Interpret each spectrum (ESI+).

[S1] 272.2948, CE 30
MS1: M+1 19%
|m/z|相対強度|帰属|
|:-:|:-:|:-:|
|57.0699|19|C4H9+|
|62.0601|37|C2H8NO+|
|71.0856|13|C5H11+|
|85.1012|9|C6H13+|
|230.1405|1||
|231.1240|1||
|254.2485|1||
|254.2848|1||
|272.2949|100|C17H38NO+ precursor|
-> Likely formula C17H37NO ([M+H]+, ion C17H38NO+). Elutes at 5.6 min.
Structure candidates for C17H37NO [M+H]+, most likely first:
  CCCCCCCCCCCCCC(C)NCCO (in silico) (12%)
  2-pentadecoxyethanamine, CCCCCCCCCCCCCCCOCCN (10%)
  something else (78%)

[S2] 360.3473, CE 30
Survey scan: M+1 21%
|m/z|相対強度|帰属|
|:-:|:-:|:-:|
|57.0700|3|C4H9+|
|88.0757|20|C4H10NO+|
|114.0720|6||
|123.1173|9|C9H15+|
|150.1125|10|C6H16NO3+|
|226.8450|3||
|298.3109|32|C19H40NO+ loss of C2H6O2|
|299.3143|5||
|360.3485|100|C21H46NO3+ precursor|
-> Ion formula C21H46NO3+; adduct and structure open. Elutes at 5.6 min.

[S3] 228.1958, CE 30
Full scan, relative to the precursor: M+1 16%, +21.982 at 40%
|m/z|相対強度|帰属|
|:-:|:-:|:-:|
|55.0543|17|C4H7+|
|57.0699|25|C4H9+|
|67.0543|32|C5H7+|
|69.0701|19|C5H9+|
|71.0857|16|C5H11+|
|81.0698|45|C6H9+|
|83.0856|43|C6H11+|
|95.0856|100|C7H11+|
|97.1010|27|C7H13+|
|109.1012|61|C8H13+|
|119.0855|11|C9H11+|
|133.1017|15|C10H13+ loss of C3H13NO2|
|175.1483|28|C13H19+ loss of 2 H2O + NH3|
|193.1593|10|C13H21O+ loss of H2O + NH3|
-> Ion formula C13H26NO2+; adduct and structure open. Likely class: Fatty Acyls. Elutes at 5.7 min.

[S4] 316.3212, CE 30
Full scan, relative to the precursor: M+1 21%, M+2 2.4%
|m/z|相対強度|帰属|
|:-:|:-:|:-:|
|57.0699|1|C4H9+|
|70.0650|1||
|71.0856|1|C5H11+|
|85.1011|1|C6H13+|
|88.0757|3||
|102.0915|1||
|106.0863|6||
|298.3105|4|C19H40NO+ loss of H2O|
|316.3209|100|C19H42NO2+ precursor|
-> Ion formula C19H42NO2+; adduct and structure open. Elutes at 5.7 min.

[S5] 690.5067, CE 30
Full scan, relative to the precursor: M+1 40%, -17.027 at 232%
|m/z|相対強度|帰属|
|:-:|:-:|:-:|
|81.0697|31|C6H9+|
|95.0856|52|C7H11+|
|97.1014|22|C7H13+|
|149.1159|13||
|164.0934|40||
|174.0574|13||
|280.7043|14||
|332.0709|15||
|444.1919|16||
|470.6626|17||
|499.1841|12||
|575.5038|100||
|576.5056|22||
|577.5389|16||
-> Ion formula C37H73NO8P+; adduct and structure open. Likely class: Glycerophospholipids. Elutes at 5.7 min.

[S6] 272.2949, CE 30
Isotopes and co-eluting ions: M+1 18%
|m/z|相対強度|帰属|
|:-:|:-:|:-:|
|57.0699|43|C4H9+|
|58.0733|12||
|62.0601|100|C2H8NO+|
|63.0573|3||
|63.0633|19||
|71.0856|31|C5H11+|
|72.0890|12||
|77.9733|3||
|85.1009|18|C6H13+|
|86.1046|9||
|125.0265|3||
|255.2886|4||
-> Likely formula C17H37NO ([M+H]+, ion C17H38NO+). Elutes at 5.7 min.

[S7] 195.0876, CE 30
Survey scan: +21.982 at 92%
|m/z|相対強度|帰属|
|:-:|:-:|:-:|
|45.0336|11|C2H5O+|
|58.0652|18|C3H8N+|
|67.0292|10|C3H3N2+|
|89.0597|11||
|110.9773|10||
|126.9724|10||
|135.0443|30||
|145.0434|6||
|153.0770|100|C6H9N4O+ loss of C2H2O|
-> Ion formula C8H11N4O2+; adduct and structure open. Elutes at 5.6 min.

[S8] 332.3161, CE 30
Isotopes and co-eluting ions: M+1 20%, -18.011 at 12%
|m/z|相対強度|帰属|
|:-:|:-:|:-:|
|56.0495|25|C3H6N+|
|57.0699|29|C4H9+|
|58.0652|28|C3H8N+|
|60.0445|5|C2H6NO+|
|68.0495|2||
|71.0856|25|C5H11+|
|74.0601|45|C3H8NO+|
|85.1012|16|C6H13+|
|86.0601|8|C4H8NO+|
|118.0863|9|C5H12NO2+|
|122.0812|100|C4H12NO3+|
|123.0846|2||
|284.2950|9|C18H38NO+ loss of CH4O2|
|332.3162|65|C19H42NO3+ precursor|
-> Ion formula C19H42NO3+; adduct and structure open. Likely class: Organonitrogen compounds. Elutes at 5.6 min.

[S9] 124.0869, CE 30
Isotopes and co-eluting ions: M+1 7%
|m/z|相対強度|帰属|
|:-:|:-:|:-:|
|42.0339|43|C2H4N+ loss of C4H6N2|
|43.0373|1||
|59.0492|1||
|83.0604|3|C4H7N2+ loss of C2H3N|
|124.0869|100|C6H10N3+ precursor|
-> Likely formula C6H9N3 ([M+H]+, ion C6H10N3+). Elutes at 5.7 min.
Structure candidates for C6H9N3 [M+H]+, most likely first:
  2,4,6-trimethyl-1,3,5-triazine, Cc1nc(C)nc(C)n1 (43%)
  3,3'-Iminobispropanenitrile, N#CCCNCCC#N (10%)
  2,5-dimethylpyrimidin-4-amine, Cc1ncc(C)c(N)n1 (3%)
  something else (44%)

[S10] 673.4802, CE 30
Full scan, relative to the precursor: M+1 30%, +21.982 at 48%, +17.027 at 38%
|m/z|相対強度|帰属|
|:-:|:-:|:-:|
|81.0700|84|C6H9+|
|83.0855|53|C6H11+|
|95.0857|94|C7H11+|
|97.1014|60|C7H13+|
|442.9240|51||
|575.5048|100|C37H67O4+ loss of H3PO4|
|607.2086|48||
-> Likely formula C37H69O8P ([M+H]+, ion C37H70O8P+). Likely class: Glycerophospholipids. Elutes at 5.6 min.

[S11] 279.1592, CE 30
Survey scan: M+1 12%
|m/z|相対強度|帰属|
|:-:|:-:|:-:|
|57.0698|15|C4H9+|
|67.0542|5|C5H7+|
|69.0701|3|C5H9+|
|71.0855|7||
|81.0699|8|C6H9+|
|95.0855|6|C7H11+|
|107.0862|3||
|109.1012|4|C8H13+|
|123.1170|3|C9H15+|
|149.0234|100|C8H5O3+|
|150.0273|5||
|190.0504|5||
|219.0574|16||
|270.2797|3||
-> Formula C16H22O4, ion [M+H]+. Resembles Dibutyl phthalate (C(C)CCOC(=O)c1ccccc1C(=O)OCCCC) but not peak for peak; possibly an isomer. Ambiguous: Diisobutyl phthalate (CC(C)COC(=O)c1ccccc1C(=O)OCC(C)C) fits too. Belongs to Benzenoids > Benzene and substituted derivatives. Elutes at 5.7 min.

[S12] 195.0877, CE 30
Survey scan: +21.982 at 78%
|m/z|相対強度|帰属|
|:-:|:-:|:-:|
|45.0337|12|C2H5O+|
|58.0653|15|C3H8N+|
|67.0292|15|C3H3N2+|
|89.0597|11||
|92.9659|7||
|126.9717|6||
|131.9512|5||
|135.0437|32||
|136.0475|5||
|153.0772|100|C6H9N4O+ loss of C2H2O|
|154.0797|6||
-> Ion formula C8H11N4O2+; adduct and structure open. Elutes at 5.7 min.

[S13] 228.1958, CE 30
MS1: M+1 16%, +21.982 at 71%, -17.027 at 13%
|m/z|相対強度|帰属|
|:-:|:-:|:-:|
|55.0546|28|C4H7+|
|57.0701|43|C4H9+|
|67.0544|32|C5H7+|
|69.0701|22|C5H9+|
|81.0700|36|C6H9+|
|83.0857|45|C6H11+|
|95.0857|100|C7H11+|
|97.1013|21|C7H13+|
|109.1011|65|C8H13+|
|119.0855|11|C9H11+|
|133.1025|15||
|175.1477|18|C13H19+ loss of 2 H2O + NH3|
-> Ion formula C13H26NO2+; adduct and structure open. Elutes at 5.7 min.

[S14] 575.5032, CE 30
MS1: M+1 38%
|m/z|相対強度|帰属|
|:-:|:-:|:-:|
|67.0544|62|C5H7+|
|69.0700|28|C5H9+|
|71.0856|53|C5H11+|
|79.0544|16|C6H7+|
|81.0699|88|C6H9+|
|83.0855|41|C6H11+|
|85.1011|37|C6H13+|
|93.0698|15|C7H9+|
|95.0856|100|C7H11+|
|97.1012|27|C7H13+|
|109.1012|56|C8H13+|
|121.1011|18|C9H13+|
|123.1168|31|C9H15+|
|575.5021|16|C37H67O4+ precursor|
-> Ion formula C37H67O4+; adduct and structure open. Likely class: Glycerolipids. Elutes at 5.7 min.

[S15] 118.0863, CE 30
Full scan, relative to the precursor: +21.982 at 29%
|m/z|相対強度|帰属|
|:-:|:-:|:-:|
|46.9354|1||
|59.0730|4||
|63.0640|1||
|72.0808|27|C4H10N+ loss of CH2O2|
|118.0863|100|C5H12NO2+ precursor|
-> Ion formula C5H12NO2+; adduct and structure open. Likely class: Carboxylic acids and derivatives. Elutes at 5.7 min.

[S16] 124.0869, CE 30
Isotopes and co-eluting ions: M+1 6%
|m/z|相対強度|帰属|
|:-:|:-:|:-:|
|42.0339|41|C2H4N+ loss of C4H6N2|
|43.0373|1||
|59.0491|1||
|83.0604|3|C4H7N2+ loss of C2H3N|
|124.0869|100|C6H10N3+ precursor|
-> Likely formula C6H9N3 ([M+H]+, ion C6H10N3+). Elutes at 5.7 min.
Structure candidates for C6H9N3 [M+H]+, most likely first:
  2,4,6-trimethyl-1,3,5-triazine, Cc1nc(C)nc(C)n1 (43%)
  3,3'-Iminobispropanenitrile, N#CCCNCCC#N (10%)
  2,5-dimethylpyrimidin-4-amine, Cc1ncc(C)c(N)n1 (3%)
  something else (44%)

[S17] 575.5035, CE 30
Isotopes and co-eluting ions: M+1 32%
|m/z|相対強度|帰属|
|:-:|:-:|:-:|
|67.0543|64|C5H7+|
|69.0700|26|C5H9+|
|71.0856|50|C5H11+|
|81.0698|100|C6H9+|
|83.0856|44|C6H11+|
|85.1012|38|C6H13+|
|93.0700|14|C7H9+|
|95.0856|92|C7H11+|
|97.1011|21|C7H13+|
|107.0858|12|C8H11+|
|109.1013|49|C8H13+|
|121.1010|12|C9H13+|
|123.1168|22|C9H15+|
|575.5117|16||
-> Ion formula C37H67O4+; adduct and structure open. Likely class: Glycerolipids. Elutes at 5.7 min.

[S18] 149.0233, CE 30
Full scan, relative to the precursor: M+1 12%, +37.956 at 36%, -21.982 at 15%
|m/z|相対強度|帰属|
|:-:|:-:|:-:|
|59.0491|1||
|65.0385|1|C5H5+ loss of C3O3|
|67.9350|1||
|93.0334|1|C6H5O+ loss of C2O2|
|108.0441|1||
|121.0287|12|C7H5O2+ loss of CO|
|121.0397|2||
|122.0319|1||
|123.9646|1||
|124.9678|1||
|126.9722|6||
|144.9826|3||
|146.9808|1||
|149.0233|100|C8H5O3+ precursor|
-> Ion formula C8H5O3+; adduct and structure open. May be an in-source fragment. Elutes at 5.7 min.

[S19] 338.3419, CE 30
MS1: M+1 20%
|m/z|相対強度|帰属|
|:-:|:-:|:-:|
|55.0545|29|C4H7+|
|57.0699|64|C4H9+|
|69.0700|73|C5H9+|
|71.0858|40|C5H11+|
|81.0699|45|C6H9+|
|83.0857|86|C6H11+|
|95.0855|53|C7H11+|
|97.0646|33|C6H9O+|
|97.1013|100|C7H13+|
|111.1173|45|C8H15+|
|114.0914|33|C6H12NO+|
|121.1013|29|C9H13+|
|149.1322|28|C11H17+|
|338.3424|75|C22H44NO+ precursor|
-> C22H43NO, seen as [M+H]+: FA 22:1 amide. Compound class: fatty acid amide. Elutes at 5.6 min.

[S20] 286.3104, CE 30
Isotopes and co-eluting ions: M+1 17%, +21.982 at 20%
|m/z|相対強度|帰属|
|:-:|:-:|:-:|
|57.0700|9|C4H9+|
|58.0653|7|C3H8N+|
|71.0857|6|C5H11+|
|76.0759|20|C3H10NO+|
|85.1011|4|C6H13+|
|104.1058|4||
|197.1325|4||
|286.3106|100|C18H40NO+ precursor|
-> Ion formula C18H40NO+; adduct and structure open. Elutes at 5.7 min.

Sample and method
Mass spectrometer: Thermo Orbitrap Exploris 120
Strain: isolate ER1
Treatment: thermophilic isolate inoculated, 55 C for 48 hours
Group: thermophile
Method: positive ion mode
Material: sterilized milk culture
This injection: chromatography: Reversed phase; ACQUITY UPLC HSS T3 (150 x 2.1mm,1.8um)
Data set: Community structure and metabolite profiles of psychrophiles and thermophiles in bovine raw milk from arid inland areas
